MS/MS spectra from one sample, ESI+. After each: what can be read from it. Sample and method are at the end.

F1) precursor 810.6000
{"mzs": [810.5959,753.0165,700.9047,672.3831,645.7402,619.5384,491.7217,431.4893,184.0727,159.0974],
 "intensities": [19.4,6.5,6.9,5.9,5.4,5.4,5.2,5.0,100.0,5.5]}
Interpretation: Lipid: PC 38:4 (C46H84NO8P, [M+H]+). Sum composition; the individual chains are not resolved. It comes off at 264 s.

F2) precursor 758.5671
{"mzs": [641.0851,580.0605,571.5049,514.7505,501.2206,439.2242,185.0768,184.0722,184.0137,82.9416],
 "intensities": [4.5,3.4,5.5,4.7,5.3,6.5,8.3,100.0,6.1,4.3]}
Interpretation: PC 34:2, C42H80NO8P, [M+H]+; phosphatidylcholine by its class-specific fragments. It comes off at 291 s.

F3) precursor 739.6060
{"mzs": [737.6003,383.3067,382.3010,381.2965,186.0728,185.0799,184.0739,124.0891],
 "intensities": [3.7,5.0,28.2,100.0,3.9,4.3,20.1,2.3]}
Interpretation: The ion is C42H84NaO8+. Confidence 0.96. It comes off at 334 s.

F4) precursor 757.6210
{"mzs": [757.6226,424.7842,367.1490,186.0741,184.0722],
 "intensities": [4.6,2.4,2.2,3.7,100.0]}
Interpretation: [M+H]+ of SM 38:2;O2, C43H85N2O6P (rule-based lipid annotation). Only the total of carbons and double bonds is known. It comes off at 301 s.

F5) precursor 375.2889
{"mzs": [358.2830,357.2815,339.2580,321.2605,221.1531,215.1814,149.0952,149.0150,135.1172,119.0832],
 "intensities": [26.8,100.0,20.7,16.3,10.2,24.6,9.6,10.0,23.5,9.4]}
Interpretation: The ion is C24H39O3+. Likely class: Steroids and steroid derivatives. Confidence 0.99. It comes off at 248 s.

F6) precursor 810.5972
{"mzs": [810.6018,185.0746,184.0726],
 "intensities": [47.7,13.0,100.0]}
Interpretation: PC 38:4, C46H84NO8P, [M+H]+; phosphatidylcholine by its class-specific fragments. It comes off at 295 s.

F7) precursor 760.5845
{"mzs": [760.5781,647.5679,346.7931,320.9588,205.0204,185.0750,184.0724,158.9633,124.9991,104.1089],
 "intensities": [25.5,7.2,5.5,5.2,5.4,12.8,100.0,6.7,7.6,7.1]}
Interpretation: Fragments are those of a phosphatidylcholine. Mass fits PC 34:1, C42H82NO8P, as [M+H]+. Sum composition; the individual chains are not resolved. It comes off at 443 s.

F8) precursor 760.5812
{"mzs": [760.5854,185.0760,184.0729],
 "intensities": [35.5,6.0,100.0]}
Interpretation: Ion C42H83NO8P+, likely [M+H]+ of C42H82NO8P; structure open. Confidence 0.96. It comes off at 341 s.

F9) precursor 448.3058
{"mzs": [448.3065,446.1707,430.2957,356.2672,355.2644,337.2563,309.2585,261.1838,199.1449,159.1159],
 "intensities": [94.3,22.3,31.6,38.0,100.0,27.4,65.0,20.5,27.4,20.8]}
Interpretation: The ion is C26H42NO5+. Likely class: Steroids and steroid derivatives. Confidence 0.97. It comes off at 215 s.

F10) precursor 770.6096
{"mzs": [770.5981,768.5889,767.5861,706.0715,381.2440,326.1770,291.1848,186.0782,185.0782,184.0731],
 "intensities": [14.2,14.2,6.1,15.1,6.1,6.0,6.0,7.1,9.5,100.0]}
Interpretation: ether phosphatidylcholine; PC O-36:3; C44H84NO7P; [M+H]+. It comes off at 352 s.

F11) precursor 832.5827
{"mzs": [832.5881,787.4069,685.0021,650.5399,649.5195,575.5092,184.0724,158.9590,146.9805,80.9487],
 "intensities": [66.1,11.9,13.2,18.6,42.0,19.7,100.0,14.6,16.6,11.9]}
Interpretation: The ion is C46H84NNaO8P+. Likely class: Glycerophospholipids. This ion alone may not settle the call. Confidence 0.98. It comes off at 297 s.

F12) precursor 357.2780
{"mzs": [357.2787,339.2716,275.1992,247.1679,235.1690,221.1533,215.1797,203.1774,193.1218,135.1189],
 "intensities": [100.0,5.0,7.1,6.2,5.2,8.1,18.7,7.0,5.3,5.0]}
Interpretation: The ion is C24H37O2+. Confidence 0.91. It comes off at 247 s.

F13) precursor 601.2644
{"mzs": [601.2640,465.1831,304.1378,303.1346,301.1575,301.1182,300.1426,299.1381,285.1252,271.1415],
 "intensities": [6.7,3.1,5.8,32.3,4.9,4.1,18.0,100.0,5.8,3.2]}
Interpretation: Ion C33H37N4O7+, likely [M+H]+ of C33H36N4O7; structure open. Likely class: Tetrapyrroles and derivatives. Confidence 0.92. It comes off at 217 s.

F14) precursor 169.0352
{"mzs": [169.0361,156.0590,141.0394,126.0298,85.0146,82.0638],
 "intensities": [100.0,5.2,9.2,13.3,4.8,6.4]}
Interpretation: Uric acid, O=c1[nH]c(=O)c2[nH]c(O)nc2[nH]1; C5H4N4O3, [M+H]+. No standard was run. Confidence 0.96. It comes off at 21 s.
Structure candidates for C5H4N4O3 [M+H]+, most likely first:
- Uric acid, O=c1[nH]c(=O)c2[nH]c(O)nc2[nH]1: 96%
- other: 4%

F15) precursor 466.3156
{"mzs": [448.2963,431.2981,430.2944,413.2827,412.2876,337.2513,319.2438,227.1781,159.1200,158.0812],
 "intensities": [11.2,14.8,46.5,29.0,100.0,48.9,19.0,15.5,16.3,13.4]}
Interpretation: Formula C26H43NO6, ion [M+H]+. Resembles glycocholic acid (CC(CCC(=O)NCC(=O)O)C1CCC2C3C(O)CC4CC(O)CCC4(C)C3CC(O)C12C) but not peak for peak; possibly an isomer. It comes off at 204 s.

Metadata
Source: Homo sapiens
Mass spectrometer: maXis
Preparation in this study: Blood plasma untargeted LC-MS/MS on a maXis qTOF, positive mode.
Run details: time: 480 min after dosing; method: LC-MS/MS positive mode maXis; clinical group: after antibiotics; material: blood plasma; treatment: probe drugs (omeprazole, dextromethorphan, caffeine, midazolam)
Title: INN - Drug Metabolism Blood
